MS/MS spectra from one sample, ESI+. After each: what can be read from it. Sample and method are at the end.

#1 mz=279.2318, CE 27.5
# Major
67.055 [C5H7+], 81.071 [C6H9+], 95.086 [C7H11+], 109.102 [C8H13+], 123.117 [C9H15+], 279.232 [precursor]
# Moderate
55.055 [C4H7+], 69.071 [C5H9+], 79.055 [C6H7+], 93.070 [C7H9+]
Interpretation: The ion is C18H31O2+. Class: Fatty Acyls. Confidence 1.00.

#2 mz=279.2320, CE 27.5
# Major
67.055 [C5H7+], 81.071 [C6H9+], 95.086 [C7H11+], 109.102 [C8H13+], 123.117 [C9H15+], 279.232 [precursor]
# Moderate
69.071 [C5H9+], 79.055 [C6H7+], 93.070 [C7H9+], 107.086 [C8H11+]
Interpretation: The ion is C18H31O2+. Class: Fatty Acyls. Confidence 1.00.

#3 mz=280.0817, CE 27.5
# Major
160.076 [C10H10NO+], 188.071 [C11H10NO2+ (C2H4O4 lost)], 216.066 [C12H10NO3+ (CH2O2 + H2O lost)], 234.076 [C12H12NO4+ (CH2O2 lost)], 244.061 [C13H10NO4+ (2 H2O lost)], 262.071 [C13H12NO5+ (H2O lost)]
# Moderate
145.065 [C10H9O+], 235.077, 263.071, 280.082 [precursor]
Interpretation: Likely formula C13H13NO6 ([M+H]+, ion C13H14NO6+). Confidence 0.95.

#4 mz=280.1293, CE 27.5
# Major
87.056 [C3H7N2O+], 91.055 [C7H7+], 120.081 [C8H10N+], 175.087 [C10H11N2O+], 188.071, 200.071 [C12H10NO2+ (CH8N2O2 lost)], 216.066, 221.092 [C11H13N2O3+ (C2H5NO lost)], 234.076, 246.076
Interpretation: [M+H]+ of C13H17N3O4. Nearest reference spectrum asparaginyl-phenylalanine, NC(=O)CC(N)C(=O)NC(Cc1ccccc1)C(=O)O; the fit is partial, so an isomer is as likely. Class: Organic acids and derivatives > Carboxylic acids and derivatives.

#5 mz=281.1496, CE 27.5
# Major
91.055 [C7H7+ benzyl/tropylium], 136.076 [C8H10NO+ tyrosine immonium]
# Moderate
72.082 [C4H10N+ valine immonium], 119.049 [C8H7O+]
# Minor
55.055, 120.081, 121.065 [C8H9O+], 137.079, 150.078, 281.150 [precursor]
Interpretation: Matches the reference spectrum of Tyrosyl-Valine. Formula C14H20N2O4, ion [M+H]+, structure CC(C)C(NC(=O)C(N)Cc1ccc(O)cc1)C(=O)O. Stereochemistry is not determined. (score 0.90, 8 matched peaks).
